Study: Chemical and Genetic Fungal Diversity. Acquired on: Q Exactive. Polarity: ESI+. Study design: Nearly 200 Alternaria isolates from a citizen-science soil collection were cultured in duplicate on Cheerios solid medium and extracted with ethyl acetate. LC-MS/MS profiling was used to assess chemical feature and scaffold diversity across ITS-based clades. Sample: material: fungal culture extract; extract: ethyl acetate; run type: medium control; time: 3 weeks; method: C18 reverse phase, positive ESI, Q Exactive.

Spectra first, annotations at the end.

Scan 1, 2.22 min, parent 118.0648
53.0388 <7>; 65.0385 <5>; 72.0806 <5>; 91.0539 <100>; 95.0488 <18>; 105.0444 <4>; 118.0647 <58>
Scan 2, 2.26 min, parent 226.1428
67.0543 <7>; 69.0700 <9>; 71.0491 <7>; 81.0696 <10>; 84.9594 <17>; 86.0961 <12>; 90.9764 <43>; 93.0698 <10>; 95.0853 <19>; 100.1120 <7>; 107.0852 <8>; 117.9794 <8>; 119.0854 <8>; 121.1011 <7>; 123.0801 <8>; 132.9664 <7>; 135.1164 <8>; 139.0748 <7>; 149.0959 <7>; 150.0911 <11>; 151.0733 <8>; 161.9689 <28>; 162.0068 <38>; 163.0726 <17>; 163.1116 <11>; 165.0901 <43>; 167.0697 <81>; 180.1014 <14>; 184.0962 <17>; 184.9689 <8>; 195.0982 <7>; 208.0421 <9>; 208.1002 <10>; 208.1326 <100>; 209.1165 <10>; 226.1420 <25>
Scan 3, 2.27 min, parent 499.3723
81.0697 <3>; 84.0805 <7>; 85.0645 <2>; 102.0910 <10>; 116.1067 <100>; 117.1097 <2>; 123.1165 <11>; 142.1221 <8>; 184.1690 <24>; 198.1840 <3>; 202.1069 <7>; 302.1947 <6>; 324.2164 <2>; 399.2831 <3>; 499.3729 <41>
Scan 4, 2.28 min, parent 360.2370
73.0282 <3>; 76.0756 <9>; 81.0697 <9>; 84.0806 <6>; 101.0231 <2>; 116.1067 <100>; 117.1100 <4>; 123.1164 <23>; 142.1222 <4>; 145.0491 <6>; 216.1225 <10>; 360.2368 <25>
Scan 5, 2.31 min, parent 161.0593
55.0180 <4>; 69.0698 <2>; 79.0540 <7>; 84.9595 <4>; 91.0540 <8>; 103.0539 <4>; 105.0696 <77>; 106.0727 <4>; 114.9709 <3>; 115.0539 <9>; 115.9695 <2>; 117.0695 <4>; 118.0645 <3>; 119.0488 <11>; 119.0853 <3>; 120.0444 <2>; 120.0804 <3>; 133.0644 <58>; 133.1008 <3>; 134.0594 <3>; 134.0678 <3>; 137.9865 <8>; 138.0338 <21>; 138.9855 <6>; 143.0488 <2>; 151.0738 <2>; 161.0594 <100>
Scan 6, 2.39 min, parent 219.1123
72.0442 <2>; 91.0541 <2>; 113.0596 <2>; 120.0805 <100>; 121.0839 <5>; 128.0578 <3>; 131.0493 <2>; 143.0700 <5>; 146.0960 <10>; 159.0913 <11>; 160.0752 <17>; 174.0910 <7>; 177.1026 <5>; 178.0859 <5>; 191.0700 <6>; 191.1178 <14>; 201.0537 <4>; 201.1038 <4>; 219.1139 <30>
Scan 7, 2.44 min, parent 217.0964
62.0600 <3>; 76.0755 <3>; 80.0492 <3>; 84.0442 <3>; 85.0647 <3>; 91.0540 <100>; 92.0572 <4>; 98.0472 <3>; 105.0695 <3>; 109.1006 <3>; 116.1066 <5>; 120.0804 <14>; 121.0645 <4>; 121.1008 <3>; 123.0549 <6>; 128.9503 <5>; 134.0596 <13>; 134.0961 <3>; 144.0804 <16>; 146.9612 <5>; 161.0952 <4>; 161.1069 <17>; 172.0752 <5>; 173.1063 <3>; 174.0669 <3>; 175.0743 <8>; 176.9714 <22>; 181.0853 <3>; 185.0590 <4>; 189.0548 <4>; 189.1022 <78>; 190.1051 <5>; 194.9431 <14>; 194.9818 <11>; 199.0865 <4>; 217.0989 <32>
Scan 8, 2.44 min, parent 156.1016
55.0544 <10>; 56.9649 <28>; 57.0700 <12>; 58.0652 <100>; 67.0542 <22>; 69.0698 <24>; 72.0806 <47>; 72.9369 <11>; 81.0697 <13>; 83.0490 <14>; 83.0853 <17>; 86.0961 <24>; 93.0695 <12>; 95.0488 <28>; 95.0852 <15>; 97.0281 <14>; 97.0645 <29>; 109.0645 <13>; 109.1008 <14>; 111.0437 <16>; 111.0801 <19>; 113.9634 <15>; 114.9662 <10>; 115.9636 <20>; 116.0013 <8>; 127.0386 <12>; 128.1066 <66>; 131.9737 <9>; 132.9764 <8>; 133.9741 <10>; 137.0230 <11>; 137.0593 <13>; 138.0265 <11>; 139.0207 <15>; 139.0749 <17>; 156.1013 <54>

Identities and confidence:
1 (118.0648): Ion formula C8H8N+; adduct and structure open.
Fragment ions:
- m/z 118.0647 C8H8N+ precursor
- m/z 91.0539 C7H7+ loss of HCN
- m/z 65.0385 C5H5+ loss of C3H3N
- m/z 53.0388 C4H5+ loss of C4H3N
2 (226.1428): Ion formula C12H20NO3+; adduct and structure open.
Fragment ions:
- m/z 226.1420 C12H20NO3+ precursor
- m/z 209.1165 C12H17O3+ loss of NH3
- m/z 208.1326 C12H18NO2+ loss of H2O
- m/z 184.0962 C9H14NO3+ loss of C3H6
- m/z 180.1014 C10H14NO2+ loss of C2H6O
- m/z 167.0697 C9H11O3+ loss of C3H9N
- m/z 165.0901 C10H13O2+ loss of C2H7NO
- m/z 163.1116 C11H15O+ loss of CH5NO2
- m/z 150.0911 C9H12NO+ loss of C3H8O2
- m/z 149.0959 C10H13O+ loss of C2H7NO2
- m/z 139.0748 C8H11O2+ loss of C4H9NO
- m/z 135.1164 C10H15+ loss of C2H5NO3
- m/z 123.0801 C8H11O+ loss of C4H9NO2
- m/z 121.1011 C9H13+ loss of C3H7NO3
- m/z 119.0854 C9H11+ loss of C3H9NO3
- m/z 107.0852 C8H11+ loss of C4H9NO3
- m/z 100.1120 C6H14N+ loss of C6H6O3
- m/z 95.0853 C7H11+ loss of C5H9NO3
- m/z 93.0698 C7H9+ loss of C5H11NO3
- m/z 86.0961 C5H12N+ loss of C7H8O3
- m/z 81.0696 C6H9+ loss of C6H11NO3
- m/z 71.0491 C4H7O+ loss of C8H13NO2
- m/z 69.0700 C5H9+ loss of C7H11NO3
- m/z 67.0543 C5H7+ loss of C7H13NO3
3 (499.3723): Likely formula C27H50N2O6 ([M+H]+, ion C27H51N2O6+).
Fragment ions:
- m/z 499.3729 C27H51N2O6+ precursor
- m/z 302.1947 C15H28NO5+ loss of C12H23NO
- m/z 202.1069 C9H16NO4+
- m/z 184.1690 C11H22NO+
- m/z 142.1221 C8H16NO+
- m/z 123.1165 C9H15+
- m/z 116.1067 C6H14NO+
- m/z 102.0910 C5H12NO+
- m/z 84.0805 C5H10N+
4 (360.2370): Ion formula C18H34NO6+; adduct and structure open.
Fragment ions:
- m/z 360.2368 C18H34NO6+ precursor
- m/z 216.1225 C10H18NO4+ loss of C8H16O2
- m/z 145.0491 C6H9O4+
- m/z 142.1222 C8H16NO+
- m/z 123.1164 C9H15+
- m/z 116.1067 C6H14NO+
- m/z 84.0806 C5H10N+
- m/z 81.0697 C6H9+
- m/z 76.0756 C3H10NO+
5 (161.0593): Ion formula C10H9O2+; adduct and structure open.
Fragment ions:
- m/z 161.0594 C10H9O2+ precursor
- m/z 133.0644 C9H9O+ loss of CO
- m/z 119.0488 C8H7O+ loss of C2H2O
- m/z 117.0695 C9H9+ loss of CO2
- m/z 115.0539 C9H7+ loss of CH2O2
- m/z 105.0696 C8H9+ loss of C2O2
- m/z 103.0539 C8H7+ loss of C2H2O2
- m/z 91.0540 C7H7+ loss of C3H2O2
- m/z 79.0540 C6H7+ loss of C4H2O2
- m/z 55.0180 C3H3O+ loss of C7H6O
6 (219.1123): Likely formula C12H14N2O2 ([M+H]+, ion C12H15N2O2+).
Fragment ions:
- m/z 219.1139 C12H15N2O2+ precursor
- m/z 191.1178 C11H15N2O+ loss of CO
- m/z 178.0859 C10H12NO2+ loss of C2H3N
- m/z 177.1026 C10H13N2O+ loss of C2H2O
- m/z 174.0910 C11H12NO+ loss of CH3NO
- m/z 160.0752 C10H10NO+ loss of C2H5NO
- m/z 159.0913 C10H11N2+ loss of C2H4O2
- m/z 146.0960 C10H12N+ loss of C2H3NO2
- m/z 120.0805 C8H10N+ loss of C4H5NO2
Chance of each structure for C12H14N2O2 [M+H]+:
- Cyclo(L-Phe-Ala), CC1NC(=O)C(Cc2ccccc2)NC1=O: 0.20
- not listed: 0.80
7 (217.0964): Ion formula C12H13N2O2+; adduct and structure open.
Fragment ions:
- m/z 217.0989 C12H13N2O2+ precursor
- m/z 199.0865 C12H11N2O+ loss of H2O
- m/z 189.1022 C11H13N2O+ loss of CO
- m/z 175.0743 C11H11O2+ loss of CH2N2
- m/z 172.0752 C11H10NO+ loss of CH3NO
- m/z 161.1069 C10H13N2+ loss of C2O2
- m/z 161.0952 C11H13O+ loss of CN2O
- m/z 144.0804 C10H10N+ loss of C2H3NO2
- m/z 134.0596 C8H8NO+ loss of C4H5NO
- m/z 123.0549 C6H7N2O+ loss of C6H6O
- m/z 121.0645 C8H9O+ loss of C4H4N2O
- m/z 120.0804 C8H10N+ loss of C4H3NO2
- m/z 91.0540 C7H7+ loss of C5H6N2O2
8 (156.1016): Ion formula C8H14NO2+; adduct and structure open.
Fragment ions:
- m/z 156.1013 C8H14NO2+ precursor
- m/z 139.0749 C8H11O2+ loss of NH3
- m/z 111.0801 C7H11O+ loss of CH3NO
- m/z 111.0437 C6H7O2+ loss of C2H7N
- m/z 109.0645 C7H9O+ loss of CH5NO
- m/z 97.0645 C6H9O+ loss of C2H5NO
- m/z 97.0281 C5H5O2+ loss of C3H9N
- m/z 95.0852 C7H11+ loss of CH3NO2
- m/z 95.0488 C6H7O+ loss of C2H7NO
- m/z 93.0695 C7H9+ loss of CH5NO2
- m/z 83.0853 C6H11+ loss of C2H3NO2
- m/z 83.0490 C5H7O+ loss of C3H7NO
- m/z 81.0697 C6H9+ loss of C2H5NO2
- m/z 69.0698 C5H9+ loss of C3H5NO2
- m/z 67.0542 C5H7+ loss of C3H7NO2
- m/z 57.0700 C4H9+ loss of C4H5NO2
- m/z 55.0544 C4H7+ loss of C4H7NO2
